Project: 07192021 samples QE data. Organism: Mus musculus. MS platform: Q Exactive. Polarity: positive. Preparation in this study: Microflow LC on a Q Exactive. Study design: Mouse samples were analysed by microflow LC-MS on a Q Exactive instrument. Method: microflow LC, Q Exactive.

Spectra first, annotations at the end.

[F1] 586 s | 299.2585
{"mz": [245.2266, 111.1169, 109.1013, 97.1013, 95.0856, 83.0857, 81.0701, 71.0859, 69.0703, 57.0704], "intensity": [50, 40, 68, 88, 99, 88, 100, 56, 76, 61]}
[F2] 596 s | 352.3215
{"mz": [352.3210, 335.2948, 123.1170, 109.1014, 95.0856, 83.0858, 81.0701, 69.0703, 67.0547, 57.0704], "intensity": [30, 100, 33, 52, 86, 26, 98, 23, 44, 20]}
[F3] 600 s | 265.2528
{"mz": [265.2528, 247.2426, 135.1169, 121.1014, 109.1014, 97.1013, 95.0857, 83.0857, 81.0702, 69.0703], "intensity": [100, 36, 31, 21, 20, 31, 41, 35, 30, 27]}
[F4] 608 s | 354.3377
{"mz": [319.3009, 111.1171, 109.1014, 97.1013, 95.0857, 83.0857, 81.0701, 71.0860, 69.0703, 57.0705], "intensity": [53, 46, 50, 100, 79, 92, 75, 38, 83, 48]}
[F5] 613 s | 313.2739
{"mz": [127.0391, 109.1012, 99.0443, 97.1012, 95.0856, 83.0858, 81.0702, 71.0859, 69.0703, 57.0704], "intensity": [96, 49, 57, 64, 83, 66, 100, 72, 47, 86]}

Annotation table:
F1 (299.2585): Composition C18H35O3+; not identified further. (p = 1.00).
Peaks: 245.2266 C18H29+ (loss of 3 H2O); 111.1169 C8H15+ (loss of C10H20O3); 109.1013 C8H13+ (loss of C10H22O3); 97.1013 C7H13+; 95.0856 C7H11+; 83.0857 C6H11+; 81.0701 C6H9+; 71.0859 C5H11+; 69.0703 C5H9+; 57.0704 C4H9+
F2 (352.3215): Composition C22H42NO2+; not identified further.
Peaks: 352.3210 C22H42NO2+ (precursor); 335.2948 C22H39O2+ (loss of NH3); 123.1170 C9H15+; 109.1014 C8H13+; 95.0856 C7H11+; 83.0858 C6H11+; 81.0701 C6H9+; 69.0703 C5H9+; 67.0547 C5H7+; 57.0704 C4H9+
F3 (265.2528): Composition C18H33O+; not identified further.
Peaks: 265.2528 C18H33O+ (precursor); 247.2426 C18H31+ (loss of H2O); 135.1169 C10H15+ (loss of C8H18O); 121.1014 C9H13+ (loss of C9H20O); 109.1014 C8H13+ (loss of C10H20O); 97.1013 C7H13+ (loss of C11H20O); 95.0857 C7H11+ (loss of C11H22O); 83.0857 C6H11+ (loss of C12H22O); 81.0702 C6H9+ (loss of C12H24O); 69.0703 C5H9+ (loss of C13H24O)
F4 (354.3377): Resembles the [M+H]+ spectrum of FA 22:1 amide (m/z 338.3417); the precursor differs by +O. So [M+H]+ of C22H43NO2. The formula is firmer than the structure.
Peaks: 319.3009 C22H39O+ (loss of H2O + NH3); 111.1171 C8H15+; 109.1014 C8H13+; 97.1013 C7H13+; 95.0857 C7H11+; 83.0857 C6H11+; 81.0701 C6H9+; 71.0860 C5H11+; 69.0703 C5H9+; 57.0705 C4H9+
F5 (313.2739): Composition C19H37O3+; not identified further.
Peaks: 109.1012 C8H13+; 99.0443 C5H7O2+; 97.1012 C7H13+; 95.0856 C7H11+; 83.0858 C6H11+; 81.0702 C6H9+; 71.0859 C5H11+; 69.0703 C5H9+; 57.0704 C4H9+
